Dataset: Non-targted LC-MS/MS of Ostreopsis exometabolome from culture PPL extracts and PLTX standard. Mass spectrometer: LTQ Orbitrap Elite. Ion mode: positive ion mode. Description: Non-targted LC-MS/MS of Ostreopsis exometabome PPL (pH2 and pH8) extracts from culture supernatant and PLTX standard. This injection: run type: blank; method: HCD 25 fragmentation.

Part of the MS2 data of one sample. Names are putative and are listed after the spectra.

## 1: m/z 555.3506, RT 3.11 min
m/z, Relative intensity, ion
155.0815, 10, C7H11N2O2+
189.1233, 6, C8H17N2O3+
226.1550, 5, C11H20N3O2+
254.1498, 31, C12H20N3O3+
343.1974, 100, C15H27N4O5+
344.2005, 15, 
## 2: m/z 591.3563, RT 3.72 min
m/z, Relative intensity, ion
86.0962, 5, 
87.0439, 13, C4H7O2+
89.0595, 100, C4H9O2+
90.0628, 5, 
107.0701, 8, 
131.0702, 6, C6H11O3+
133.0859, 98, C6H13O3+
134.0892, 6, 
177.1122, 23, C8H17O4+
## 3: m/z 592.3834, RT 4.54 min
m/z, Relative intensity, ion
140.1069, 14, C8H14NO+
141.1105, 1, 
222.1854, 1, C14H24NO+
514.3537, 1, C31H48NO5+
532.3630, 4, C31H50NO6+
533.3658, 1, 
574.3735, 5, C33H52NO7+
575.3768, 2, 
592.3840, 100, C33H54NO8+ (precursor)
## 4: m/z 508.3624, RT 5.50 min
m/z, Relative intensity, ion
210.1486, 8, C12H20NO2+
376.2476, 4, C22H34NO4+
394.2581, 98, C22H36NO5+
395.2621, 5, 
418.2945, 4, C25H40NO4+
436.3067, 8, C25H42NO5+
454.3316, 6, C29H44NO3+
472.3419, 18, C29H46NO4+
490.3532, 35, C29H48NO5+
508.3632, 100, C29H50NO6+ (precursor)
## 5: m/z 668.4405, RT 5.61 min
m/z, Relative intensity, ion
88.0391, 6, C3H6NO2+
111.0806, 2, C7H11O+
121.1011, 3, C9H13+
123.0803, 2, C8H11O+
125.0959, 2, C8H13O+
135.0807, 1, C9H11O+
137.0964, 2, C9H13O+
155.1067, 7, C9H15O2+
161.0965, 2, C11H13O+
175.1481, 5, C13H19+
179.1068, 2, C11H15O2+
185.1181, 2, 
193.1586, 2, C13H21O+
211.1328, 6, C12H19O3+
211.1691, 5, C13H23O2+
215.1275, 2, C11H19O4+
254.1771, 1, 
254.2117, 2, C15H28NO2+
257.1382, 3, C13H21O5+
261.1482, 2, C16H21O3+
279.1588, 3, C16H23O4+
280.1904, 6, C16H26NO3+
291.2322, 2, C19H31O2+
298.2013, 26, C16H28NO4+
299.2044, 5, 
337.2021, 2, C19H29O5+
376.2844, 3, C23H38NO3+
394.2952, 3, C23H40NO4+
404.2782, 2, C24H38NO4+
596.3942, 1, C36H54NO6+
614.4056, 2, C36H56NO7+
624.4482, 4, C35H62NO8+
632.4154, 4, C36H58NO8+
650.4266, 15, C36H60NO9+
651.4302, 6, 
668.4396, 100, C36H62NO10+ (precursor)
## 6: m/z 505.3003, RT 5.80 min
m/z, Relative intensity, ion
371.2043, 5, C17H32NaO7+
389.2531, 6, C20H37O7+
447.2932, 100, 
448.2966, 5, 
488.2021, 5, 
505.2979, 59, C23H46NaO10+ (precursor)
## 7: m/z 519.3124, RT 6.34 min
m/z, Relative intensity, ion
133.0857, 1, C6H13O3+
447.2920, 7, C21H44NaO8+
448.2947, 1, 
502.3159, 1, 
503.3228, 1, 
519.3133, 100, C24H48NaO10+ (precursor)
## 8: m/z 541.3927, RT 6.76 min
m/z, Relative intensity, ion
59.0489, 61, C3H7O+
99.0802, 5, C6H11O+
115.0752, 8, C6H11O2+
117.0909, 100, C6H13O2+
118.0942, 7, 
175.1328, 29, C9H19O3+
233.1744, 7, C12H25O4+
## 9: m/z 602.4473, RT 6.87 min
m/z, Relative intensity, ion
59.0490, 24, C3H7O+
101.0595, 7, C5H9O2+
103.0751, 100, C5H11O2+
115.0753, 6, C6H11O2+
117.0908, 18, C6H13O2+
131.0693, 4, C6H11O3+
161.1171, 57, C8H17O3+
175.1329, 9, C9H19O3+
214.2531, 6, C14H32N+
219.1576, 14, C11H23O4+
353.1808, 5, 
600.3436, 23, 
## 10: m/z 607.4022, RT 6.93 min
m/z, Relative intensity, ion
281.1747, 1, C16H25O4+
389.2493, 1, C18H38NaO7+
447.2921, 1, C21H44NaO8+
505.3326, 1, C24H50NaO9+
563.3389, 1, C26H52NaO11+
607.4019, 100, C29H60NaO11+ (precursor)
## 11: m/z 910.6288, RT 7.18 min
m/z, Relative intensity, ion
87.0436, 24, C4H7O2+
89.0594, 79, C4H9O2+
107.0701, 5, C4H11O3+
117.0909, 8, C6H13O2+
131.0702, 14, C6H11O3+
133.0856, 100, C6H13O3+
175.0964, 8, C8H15O4+
177.1117, 29, C8H17O4+
266.2845, 8, C18H36N+
## 12: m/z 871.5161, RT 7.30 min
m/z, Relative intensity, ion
72.0805, 6, C4H10N+
150.0912, 25, C9H12NO+
167.1178, 6, C9H15N2O+
178.0861, 8, C10H12NO2+
185.1282, 10, C9H17N2O2+
195.1125, 100, C10H15N2O2+
196.0967, 57, C10H14NO3+
196.1155, 10, 
197.1003, 6, 
203.1387, 84, C9H19N2O3+
204.1422, 8, 
206.0810, 6, C11H12NO3+
213.1231, 36, C10H17N2O3+
224.2006, 11, C14H26NO+
231.1335, 14, C10H19N2O4+
252.1955, 16, C15H26NO2+
266.1858, 9, C14H24N3O2+
277.1542, 17, C15H21N2O3+
291.1335, 42, 
292.1367, 7, 
294.1807, 17, C15H24N3O3+
295.1638, 29, C15H23N2O4+
365.2427, 11, 
376.2223, 6, C20H30N3O4+
383.2532, 9, 
390.2016, 34, C20H28N3O5+
391.2047, 8, 
436.3163, 42, C24H42N3O4+
437.3193, 12, 
454.3269, 15, C24H44N3O5+
464.3110, 15, C25H42N3O5+
482.3217, 18, C25H44N3O6+
489.2699, 32, 
490.2730, 10, 
620.3281, 13, C30H46N5O9+
621.3309, 5, 
## 13: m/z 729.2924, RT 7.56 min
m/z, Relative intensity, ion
89.0594, 17, C4H9O2+
133.0858, 56, C6H13O3+
191.1274, 5, C9H19O4+
195.0625, 5, C8H12NaO4+
213.0728, 3, C8H14NaO5+
281.0992, 30, C12H18NaO6+
282.1033, 3, 
299.1100, 14, C12H20NaO7+
367.1358, 61, C16H24NaO8+
368.1393, 11, 
385.1462, 49, C16H26NaO9+
386.1498, 9, 
453.1725, 62, 
454.1758, 13, 
471.1830, 43, 
472.1866, 10, 
539.2090, 32, 
540.2125, 9, 
557.2197, 19, 
558.2232, 5, 
625.2466, 14, 
626.2479, 4, 
643.2549, 10, C28H44NaO15+
644.2629, 3, 
729.2930, 100, C32H50NaO17+ (precursor)
## 14: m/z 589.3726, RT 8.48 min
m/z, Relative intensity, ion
161.0961, 11, C11H13O+
165.0910, 34, C10H13O2+
203.1067, 19, C13H15O2+
209.1172, 6, C12H17O3+
211.0965, 27, C11H15O4+
212.0999, 4, 
221.1172, 13, C13H17O3+
231.1743, 6, C16H23O+
249.1849, 24, C16H25O2+
250.1883, 5, 
259.1692, 21, C17H23O2+
260.1727, 5, 
277.1797, 100, C17H25O3+
278.1832, 24, 
295.1903, 41, C17H27O4+
296.1938, 10, 
## 15: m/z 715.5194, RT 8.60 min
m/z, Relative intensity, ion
59.0488, 62, C3H7O+
77.1007, 5, 
87.1122, 4, 
94.9638, 4, 
99.0801, 8, C6H11O+
101.0956, 5, C6H13O+
104.0764, 5, 
110.0067, 5, 
115.0750, 14, C6H11O2+
117.0906, 100, C6H13O2+
118.1197, 4, 
125.9643, 5, 
135.1607, 5, 
175.1323, 28, C9H19O3+
233.1738, 8, C12H25O4+
256.1659, 4, 
317.9002, 4, 
492.8777, 5, 
495.0206, 5, 
515.3394, 5, C24H51O11+
541.4099, 5, 
676.4841, 4, 
## 16: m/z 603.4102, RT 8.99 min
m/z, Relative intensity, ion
561.3611, 43, C29H53O10+
562.3644, 6, 
603.4078, 100, C32H59O10+ (precursor)
## 17: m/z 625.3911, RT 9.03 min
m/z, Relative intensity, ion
199.0934, 2, C8H16NaO4+
215.0890, 1, C8H16NaO5+
227.1264, 1, C12H19O4+
243.1200, 2, C10H20NaO5+
257.1357, 1, C11H22NaO5+
259.1153, 1, C10H20NaO6+
271.1514, 3, C12H24NaO5+
273.1300, 1, C11H22NaO6+
287.1461, 4, C12H24NaO6+
303.1412, 1, C12H24NaO7+
315.1773, 1, C14H28NaO6+
331.1722, 1, C14H28NaO7+
347.1673, 2, C14H28NaO8+
375.1985, 7, C16H32NaO8+
391.1928, 3, C16H32NaO9+
419.2237, 2, C18H36NaO9+
513.2665, 8, C24H42NaO10+
553.2970, 4, C27H46NaO10+
567.3137, 1, C28H48NaO10+
625.3915, 100, C32H58NaO10+ (precursor)
## 18: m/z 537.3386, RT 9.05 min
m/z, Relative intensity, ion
171.0625, 1, C6H12NaO4+
199.0937, 3, C8H16NaO4+
215.0887, 2, C8H16NaO5+
227.1246, 1, C10H20NaO4+
243.1199, 2, C10H20NaO5+
259.1140, 1, C10H20NaO6+
271.1511, 3, C12H24NaO5+
287.1461, 9, C12H24NaO6+
303.1408, 3, C12H24NaO7+
331.1723, 2, C14H28NaO7+
425.2139, 15, C20H34NaO8+
426.2191, 1, 
465.2455, 5, C23H38NaO8+
537.3391, 100, C28H50NaO8+ (precursor)

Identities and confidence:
1 (555.3506): Likely formula C26H46N6O7 ([M+H]+, ion C26H47N6O7+). Class: Polypeptides. Estimated probability 0.91.
2 (591.3563): [M+H]+ of HO-PEG13-OH (C26H54O14); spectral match. OCCOCCOCCOCCOCCOCCOCCOCCOCCOCCOCCOCCOCCO
3 (592.3834): Ion formula C33H54NO8+; adduct and structure open.
4 (508.3624): Ion formula probably C29H50NO6+.
5 (668.4405): Ion formula C36H62NO10+; adduct and structure open.
6 (505.3003): Likely formula C23H46O10 ([M+Na]+, ion C23H46NaO10+).
Ranked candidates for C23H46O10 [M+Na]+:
0.12 CC(O)COC(C)COC(C)COC(C)COC(C)COC(C)COC(C)COCC(=O)O (in silico)
0.07 CC(CO)OCC(C)OCC(C)OCC(C)OCC(C)OCC(C)OCC(C)OCC(=O)O (in silico)
0.81 not listed
7 (519.3124): Likely formula C24H48O10 ([M+Na]+, ion C24H48NaO10+). Estimated probability 0.98.
Ranked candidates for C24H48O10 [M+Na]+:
0.22 CCCCCCCOCCOCCOCCOCCOCCOCCOCCOCCC(=O)O
0.09 CC(O)COC(C)COC(C)COC(C)COC(C)COC(C)COC(C)COCCC(=O)O
0.69 not listed
8 (541.3927): Putatively PPG (9) (C27H56O10, [M+H]+): CC(O)COC(C)COC(C)COC(C)COC(C)COC(C)COC(C)COC(C)COC(C)CO Regioisomers cannot be ruled out by MS2.
9 (602.4473): Likely formula C29H60O11 ([M+NH4]+, ion C29H64NO11+). Class: Organooxygen compounds.
Ranked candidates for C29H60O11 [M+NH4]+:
0.09 CC(O)COC(C)COC(C)COC(C)COC(C)COC(C)COC(C)COC(C)COC(C)COCCO (in silico)
0.04 CCOCC(O)COC(C)COC(C)COC(C)COC(C)COC(C)COC(C)COC(C)COC(C)CO
0.87 not listed
10 (607.4022): Likely formula C29H60O11 ([M+Na]+, ion C29H60NaO11+). Class: Organooxygen compounds. This ion alone may not settle the call. Estimated probability 0.92.
11 (910.6288): Likely formula C43H88O18 ([M+NH4]+, ion C43H92NO18+). Class: Organooxygen compounds.
Ranked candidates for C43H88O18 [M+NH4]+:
0.34 CCCCCCCCCOCCOCCOCCOCCOCCOCCOCCOCCOCCOCCOCCOCCOCCOCCOCCOCCOCCO
0.66 not listed
12 (871.5161): Likely formula C45H70N6O11 ([M+H]+, ion C45H71N6O11+). Class: Peptidomimetics.
Ranked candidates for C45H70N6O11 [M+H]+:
0.29 Thalabetaospiramide E, CCCCCCC=CCC(=O)NC(C(=O)NC(CO)C(O)CC(=O)NC(C(=O)NC1C=CC(=O)NC(C(C)C)C(=O)N(C)C(Cc2ccc(O)cc2)C(=O)OC1)C(C)C)C(C)C
0.71 not listed
13 (729.2924): Likely formula C32H50O17 ([M+Na]+, ion C32H50NaO17+). Class: Carboxylic acids and derivatives. Estimated probability 0.94.
Ranked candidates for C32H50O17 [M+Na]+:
0.23 CC(O)CC(=O)OC(C)CC(=O)OC(C)CC(=O)OC(C)CC(=O)OC(C)CC(=O)OC(C)CC(=O)OC(C)CC(=O)OC(C)CC(=O)O (in silico)
0.77 not listed
14 (589.3726): Ion formula C34H53O8+; adduct and structure open. Estimated probability 0.95.
15 (715.5194): [M+H]+ of C36H74O13: PPG (12), CC(O)COC(C)COC(C)COC(C)COC(C)COC(C)COC(C)COC(C)COC(C)COC(C)COC(C)COC(C)CO. Class: Organooxygen compounds. Estimated probability 0.91.
Ranked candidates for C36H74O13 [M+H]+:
0.91 PPG (12), CC(O)COC(C)COC(C)COC(C)COC(C)COC(C)COC(C)COC(C)COC(C)COC(C)COC(C)COC(C)CO
0.09 not listed
16 (603.4102): Likely formula C32H58O10 ([M+H]+, ion C32H59O10+). Class: Benzene and substituted derivatives. This ion alone may not settle the call. Estimated probability 0.91.
17 (625.3911): Likely formula C32H58O10 ([M+Na]+, ion C32H58NaO10+). Class: Benzene and substituted derivatives.
Ranked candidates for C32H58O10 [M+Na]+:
0.47 Igepal CA, CC(C)(C)CC(C)(C)c1ccc(OCCOCCOCCOCCOCCOCCOCCOCCOCCO)cc1
0.53 not listed
18 (537.3386): Likely formula C28H50O8 ([M+Na]+, ion C28H50NaO8+). Estimated probability 1.00.
Ranked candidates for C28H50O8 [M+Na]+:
0.48 CC(C)(C)CC(C)(C)c1ccc(OCCOCCOCCOCCOCCOCCOCCO)cc1
0.52 not listed
